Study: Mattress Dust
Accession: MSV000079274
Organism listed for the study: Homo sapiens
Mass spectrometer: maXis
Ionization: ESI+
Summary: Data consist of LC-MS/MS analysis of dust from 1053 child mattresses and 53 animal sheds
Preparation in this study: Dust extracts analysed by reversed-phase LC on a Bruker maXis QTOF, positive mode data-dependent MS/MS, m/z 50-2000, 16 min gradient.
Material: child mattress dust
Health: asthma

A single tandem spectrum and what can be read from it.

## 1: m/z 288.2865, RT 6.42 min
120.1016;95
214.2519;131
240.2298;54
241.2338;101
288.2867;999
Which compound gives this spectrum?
The ion is C17H38NO2+.
Peaks: 288.2867 C17H38NO2+ precursor | 240.2298 C15H30NO+ | 214.2519 C14H32N+ | 120.1016 C5H14NO2+
